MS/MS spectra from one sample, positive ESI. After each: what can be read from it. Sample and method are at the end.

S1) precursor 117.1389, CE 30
- dominant, 70-100%: 58.0655 [C3H8N+] 100.1125 [C6H14N+]
- major, 30-70%: 72.0810 [C4H10N+]
- minor, 10-30%: 73.0844 117.1394 [C6H17N2+ precursor]
Assignment: Likely formula C6H16N2 ([M+H]+, ion C6H17N2+). Likely class: Organonitrogen compounds. (p = 0.98). Retention time: 545 s.

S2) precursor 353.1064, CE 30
- dominant, 70-100%: 353.1063 [C11H22NaO11+ precursor]
- trace, 0-10%: 173.0425 [C5H10NaO5+] 199.0324 203.0532 [C6H12NaO6+] 263.0753 [C8H16NaO8+] 293.0852 [C9H18NaO9+] 335.0962 [C11H20NaO10+]
Assignment: Likely formula C11H22O11 ([M+Na]+, ion C11H22NaO11+). (p = 0.98). Retention time: 546 s.

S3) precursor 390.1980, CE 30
- dominant, 70-100%: 183.0869 [C6H15O6+]
- minor, 10-30%: 69.0337 [C4H5O+] 85.0288 [C4H5O2+] 129.0547 [C6H9O3+] 147.0656 [C6H11O4+] 165.0764 [C6H13O5+]
- trace, 0-10%: 83.0492 [C5H7O+] 111.0442 [C6H7O2+] 145.0506 199.0168 390.1955 [C14H32NO11+ precursor]
Assignment: Likely formula C14H28O11 ([M+NH4]+, ion C14H32NO11+). (p = 0.98). Retention time: 549 s.

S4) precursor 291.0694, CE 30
- dominant, 70-100%: 291.0696 [C9H16NaO9+ precursor]
- minor, 10-30%: 115.0368 [C3H8NaO3+]
- trace, 0-10%: 157.0476 [C5H10NaO4+] 163.0014 199.0218 [C6H8NaO6+]
Assignment: Likely formula C9H16O9 ([M+Na]+, ion C9H16NaO9+). (p = 0.99). Retention time: 551 s.
Candidates for C9H16O9 [M+Na]+, with the chance of each: O=C(O)C1OC(OCC(O)CO)C(O)C(O)C1O (in silico) (0.09) | O=C(O)C1OC(OC(CO)CO)C(O)C(O)C1O (in silico) (0.08) | other (0.83)

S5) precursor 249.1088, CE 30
- dominant, 70-100%: 120.0659 [C4H10NO3+ (*NC(C(=O)O)C(C)O)] 231.0984 [C9H15N2O5+]
- major, 30-70%: 84.0447 [C4H6NO+] 102.0553 [C4H8NO2+ (*C(N)CCC(=O)O)]
- minor, 10-30%: 74.0603 [C3H8NO+] 140.0713 [C7H10NO2+] 185.0927 [C8H13N2O3+] 213.0879 [C9H13N2O4+]
- trace, 0-10%: 130.0505 [C5H8NO3+ (*C(=O)C(N)CCC(=O)O)] 134.0191 167.0819 [C8H11N2O2+] 197.8489 231.1248
Assignment: [M+H]+, C9H16N2O6, CC(O)C(NC(=O)C(N)CCC(=O)O)C(=O)O, Glu-Thr [level 2]. Class: Organic acids and derivatives > Carboxylic acids and derivatives. Retention time: 555 s.

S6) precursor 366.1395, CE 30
- dominant, 70-100%: 366.1403 [C13H21N5NaO6+ precursor]
- minor, 10-30%: 309.1178 [C11H18N4NaO5+]
- trace, 0-10%: 109.0374 [C3H6N2NaO+] 161.0328 166.0594 194.0536 [C6H9N3NaO3+] 195.0746 [C7H12N2NaO3+] 212.0649 [C6H11N3NaO4+] 252.0968 [C9H15N3NaO4+] 291.1070 [C11H16N4NaO4+] 292.0905 [C11H15N3NaO5+] 348.1290 [C13H19N5NaO5+] 349.1130 [C13H18N4NaO6+]
Assignment: Likely formula C13H21N5O6 ([M+Na]+, ion C13H21N5NaO6+). Likely class: Polypeptides. (p = 0.99). Retention time: 555 s.

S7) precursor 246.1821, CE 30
- dominant, 70-100%: 84.0811 [C5H10N+]
- major, 30-70%: 246.1821 [C11H24N3O3+ precursor]
- minor, 10-30%: 129.1026 [C6H13N2O+] 147.1133 [C6H15N2O2+] 229.1555 [C11H21N2O3+]
- trace, 0-10%: 101.1077 [C5H13N2+] 130.0865
Assignment: Likely formula C11H23N3O3 ([M+H]+, ion C11H24N3O3+). Likely class: Carboxylic acids and derivatives. (p = 0.99). Retention time: 558 s.
Candidates for C11H23N3O3 [M+H]+, with the chance of each: Lysylvaline, CC(C)C(NC(=O)C(N)CCCCN)C(=O)O (0.30) | Valyllysine, CC(C)C(N)C(=O)NC(CCCCN)C(=O)O (0.05) | other (0.65)

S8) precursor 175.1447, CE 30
- dominant, 70-100%: 84.0810 [C5H10N+] 130.0867 [C6H12NO2+] 175.1447 [C8H19N2O2+ precursor]
- minor, 10-30%: 130.1230 [C7H16NO+]
- trace, 0-10%: 158.1180 [C8H16NO2+]
Assignment: Likely formula C8H18N2O2 ([M+H]+, ion C8H19N2O2+). Likely class: Carboxylic acids and derivatives. (p = 0.81). Retention time: 559 s.
Candidates for C8H18N2O2 [M+H]+, with the chance of each: N6,N6-Dimethyllysine, CN(C)CCCCC(N)C(=O)O (0.38) | 2-amino-6-(ethylamino)hexanoic acid, CCNCCCCC(N)C(=O)O (0.05) | other (0.57)

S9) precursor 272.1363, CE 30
- dominant, 70-100%: 272.1361 [C10H18N5O4+ precursor]
- minor, 10-30%: 213.0876 [C9H13N2O4+]
- trace, 0-10%: 60.0559 68.0308 68.0351 70.0290 [C3H4NO+] 70.0653 71.0493 [C4H7O+] 115.0506 [C4H7N2O2+] 115.0873 [C5H11N2O+] 139.0871 167.0820 [C8H11N2O2+] 184.1086 185.0925 [C8H13N2O3+] 196.0609 201.0987 209.1042 212.1035 [C9H14N3O3+] 230.1149 [C9H16N3O4+] 237.0990 255.1097 [C10H15N4O4+]
Assignment: Likely formula C10H17N5O4 ([M+H]+, ion C10H18N5O4+). (p = 0.97). Retention time: 560 s.

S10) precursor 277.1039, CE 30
- dominant, 70-100%: 84.0447 [C4H6NO+]
- major, 30-70%: 130.0503 [C5H8NO3+] 148.0609 [C5H10NO4+] 241.0826 [C10H13N2O5+] 259.0905
- minor, 10-30%: 102.0553 [C4H8NO2+]
- trace, 0-10%: 83.0604 85.0478 129.0662 167.0819 195.0775 [C9H11N2O3+] 213.0877 [C9H13N2O4+] 223.0715 242.0852 260.0967
Assignment: Likely formula C10H16N2O7 ([M+H]+, ion C10H17N2O7+). Likely class: Carboxylic acids and derivatives. (p = 0.93). Retention time: 560 s.
Candidates for C10H16N2O7 [M+H]+, with the chance of each: Glu-glu, NC(CCC(=O)O)C(=O)NC(CCC(=O)O)C(=O)O (0.19) | .gamma.-Glutamyl-L-glutamic Acid, NC(CCC(=O)NC(CCC(=O)O)C(=O)O)C(=O)O (0.04) | other (0.77)

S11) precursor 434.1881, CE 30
- dominant, 70-100%: 93.0549 [C3H9O3+] 163.0606 [C6H11O5+]
- major, 30-70%: 85.0286 [C4H5O2+] 91.0392 [C3H7O3+] 145.0501 [C6H9O4+]
- minor, 10-30%: 57.0339 [C3H5O+] 61.0288 [C2H5O2+] 75.0443 [C3H7O2+] 97.0289 [C5H5O2+] 127.0393 [C6H7O3+] 255.1082 [C9H19O8+]
- trace, 0-10%: 73.0287 [C3H5O2+] 103.0394
Assignment: Likely formula C15H28O13 ([M+NH4]+, ion C15H32NO13+). Likely class: Glycerolipids. (p = 0.99). Retention time: 564 s.
Candidates for C15H28O13 [M+NH4]+, with the chance of each: OCC(O)COC1OC(COC2OC(CO)C(O)C(O)C2O)C(O)C(O)C1O (0.09) | OCC1OC(OCC(O)COC2OC(CO)C(O)C(O)C2O)C(O)C(O)C1O (0.05) | 2-(D-glucopyranosyloxy)-3-hydroxypropyl D-galactopyranoside, OCC(COC1OC(CO)C(O)C(O)C1O)OC1OC(CO)C(O)C(O)C1O (0.04) | other (0.82)

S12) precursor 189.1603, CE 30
- dominant, 70-100%: 84.0810 [C5H10N+] 130.0867 [C6H12NO2+] 189.1604 [C9H21N2O2+ precursor]
- major, 30-70%: 60.0812 [C3H10N+]
- trace, 0-10%: 144.1386
Assignment: Ion formula C9H21N2O2+; adduct and structure open. Likely class: Carboxylic acids and derivatives. (p = 1.00). Retention time: 564 s.

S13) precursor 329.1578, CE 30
- dominant, 70-100%: 329.1577 [C12H21N6O5+ precursor]
- minor, 10-30%: 70.0653 [C4H8N+] 112.0872 [C5H10N3+] 172.0720 [C6H10N3O3+] 312.1313 [C12H18N5O5+]
- trace, 0-10%: 60.0559 71.0493 [C4H7O+] 76.8789 95.0603 [C5H7N2+] 99.0557 [C4H7N2O+] 113.0710 [C5H9N2O+] 115.0867 [C5H11N2O+] 116.0710 [C5H10NO2+] 127.0511 [C5H7N2O2+] 155.0457 [C6H7N2O3+] 158.0931 [C6H12N3O2+] 224.1043 [C10H14N3O3+] 226.1187 [C10H16N3O3+] 251.1141 [C11H15N4O3+] 266.1255 [C11H16N5O3+] 269.1256 [C11H17N4O4+] 270.1096 [C11H16N3O5+] 287.1365 [C11H19N4O5+] 304.1720 311.1469 [C12H19N6O4+] 321.9602
Assignment: Best ion formula, uncertain: C12H21N6O5+. (p = 0.69). Retention time: 565 s.

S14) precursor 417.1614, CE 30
- dominant, 70-100%: 91.0393 [C3H7O3+] 93.0549 [C3H9O3+] 163.0607 [C6H11O5+]
- major, 30-70%: 85.0287 [C4H5O2+] 127.0394 [C6H7O3+] 145.0499 [C6H9O4+]
- minor, 10-30%: 57.0339 [C3H5O+] 61.0287 [C2H5O2+] 73.0285 [C3H5O2+] 75.0442 [C3H7O2+] 97.0288 [C5H5O2+]
- trace, 0-10%: 51.0054 115.0388 [C5H7O3+] 207.2560 255.1070 336.9549
Assignment: Likely formula C15H28O13 ([M+H]+, ion C15H29O13+). Likely class: Glycerolipids. (p = 0.98). Retention time: 565 s.

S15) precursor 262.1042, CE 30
- dominant, 70-100%: 185.0562 [C7H9N2O4+] 203.0668 [C7H11N2O5+] 228.0508 245.0776 [C9H13N2O6+]
- major, 30-70%: 84.0445 [C4H6NO+] 87.0557 [C3H7N2O+] 134.0450 [C4H8NO4+] 136.0396 [C7H6NO2+] 148.0609 [C5H10NO4+] 159.0768 [C6H11N2O3+] 164.0348 [C8H6NO3+] 182.0449 [C8H8NO4+] 244.0937 [C9H14N3O5+] 262.1037 [C9H16N3O6+ precursor]
- minor, 10-30%: 70.0291 [C3H4NO+] 83.0608 [C4H7N2+] 101.0714 [C4H9N2O+] 102.0554 [C4H8NO2+] 127.0506 [C5H7N2O2+] 130.0504 [C5H8NO3+] 141.0664 [C6H9N2O2+] 187.0728 [C7H11N2O4+] 199.0719 [C8H11N2O4+] 200.0563 [C8H10NO5+] 227.0672 [C9H11N2O5+]
- trace, 0-10%: 88.0401 [C3H6NO2+] 124.0402 [C6H6NO2+] 129.0650 145.0614 [C5H9N2O3+] 157.0608 [C6H9N2O3+] 171.0775 173.0561 [C6H9N2O4+] 181.0615 [C8H9N2O3+] 209.0552 216.0993 [C8H14N3O4+] 226.0831 [C9H12N3O4+]
Assignment: Likely formula C9H15N3O6 ([M+H]+, ion C9H16N3O6+). Likely class: Carboxylic acids and derivatives. (p = 1.00). Retention time: 565 s.
Candidates for C9H15N3O6 [M+H]+, with the chance of each: Gln-Asp, NC(=O)CCC(N)C(=O)NC(CC(=O)O)C(=O)O (0.22) | Asn-Glu, NC(=O)CC(N)C(=O)NC(CCC(=O)O)C(=O)O (0.16) | aspartylglutamine, NC(=O)CCC(NC(=O)C(N)CC(=O)O)C(=O)O (0.08) | glu-asn, NC(=O)CC(NC(=O)C(N)CCC(=O)O)C(=O)O (0.03) | other (0.51)

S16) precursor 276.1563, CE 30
- dominant, 70-100%: 84.0447 [C4H6NO+] 276.1572 [C11H22N3O5+ precursor]
- major, 30-70%: 84.0810 [C5H10N+] 102.0552 [C4H8NO2+] 129.1027 [C6H13N2O+] 130.0503 [C5H8NO3+] 241.0792 242.0848 258.1324 259.1292 [C11H19N2O5+]
- minor, 10-30%: 83.0604 [C4H7N2+] 85.0477 88.0393 [C3H6NO2+] 101.1075 [C5H13N2+] 129.0664 [C5H9N2O2+] 130.0867 [C6H12NO2+] 131.0534 147.0771 [C5H11N2O3+] 147.1136 [C6H15N2O2+] 223.0718 224.0747 240.0992 241.1030 258.1055
- trace, 0-10%: 101.0712 120.1270 130.0695 195.0772 [C9H11N2O3+] 196.0785 198.1247 [C9H16N3O2+] 198.8513 205.0823 209.0930 [C10H13N2O3+] 213.0875 [C9H13N2O4+] 214.0902 226.1178
Assignment: Likely formula C11H21N3O5 ([M+H]+, ion C11H22N3O5+). Likely class: Carboxylic acids and derivatives. (p = 0.94). Retention time: 568 s.
Candidates for C11H21N3O5 [M+H]+, with the chance of each: gamma-Glutamyllysine, NCCCCC(NC(=O)CCC(N)C(=O)O)C(=O)O (0.21) | lysylglutamic acid, NCCCCC(N)C(=O)NC(CCC(=O)O)C(=O)O (0.15) | H-Glu-Lys-OH, NCCCCC(NC(=O)C(N)CCC(=O)O)C(=O)O (0.08) | other (0.56)

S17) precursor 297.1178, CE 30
- dominant, 70-100%: 297.1179 [C10H18N4NaO5+ precursor]
- minor, 10-30%: 123.0536 [C4H8N2NaO+] 151.0486 [C5H8N2NaO2+] 169.0590 [C5H10N2NaO3+] 280.0915 [C10H15N3NaO5+]
- trace, 0-10%: 62.0747 79.0137 152.0322 [C5H7NNaO3+] 201.2197 203.9261 279.1073 [C10H16N4NaO4+]
Assignment: Likely formula C10H18N4O5 ([M+Na]+, ion C10H18N4NaO5+). Likely class: Carboxylic acids and derivatives. (p = 0.98). Retention time: 568 s.
Candidates for C10H18N4O5 [M+Na]+, with the chance of each: H-Gln-Gln-OH, NC(=O)CCC(N)C(=O)NC(CCC(N)=O)C(=O)O (0.49) | NC(=O)CCC(NC(=O)CCC(N)C(N)=O)C(=O)O (in silico) (0.03) | other (0.48)

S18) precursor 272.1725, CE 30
- dominant, 70-100%: 272.1724 [C11H22N5O3+ precursor]
- major, 30-70%: 175.1194 [C6H15N4O2+]
- minor, 10-30%: 70.0653 [C4H8N+]
- trace, 0-10%: 60.0560 112.0871 [C5H10N3+] 115.0870 [C5H11N2O+] 116.0708 [C5H10NO2+] 140.0823 [C6H10N3O+] 157.1087 [C6H13N4O+] 158.0928 [C6H12N3O2+] 185.1042 195.1137 [C10H15N2O2+] 213.1239 [C10H17N2O3+] 254.1619 [C11H20N5O2+] 255.1459 [C11H19N4O3+]
Assignment: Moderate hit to Prolylarginine, N=C(N)NCCCC(NC(=O)C1CCCN1)C(=O)O; C11H21N5O3 as [M+H]+. The formula is firmer than the structure. (Carboxylic acids and derivatives). Retention time: 570 s.

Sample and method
Source: Homo sapiens
Instrument: Thermo Q Exactive Plus Orbitrap
Study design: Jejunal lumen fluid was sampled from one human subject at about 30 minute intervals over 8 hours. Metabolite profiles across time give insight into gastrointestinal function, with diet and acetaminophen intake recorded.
Sample metadata: time: time point 7; method: HILIC, positive mode; material: jejunum lumen supernatant; factor: Time point 7
Project: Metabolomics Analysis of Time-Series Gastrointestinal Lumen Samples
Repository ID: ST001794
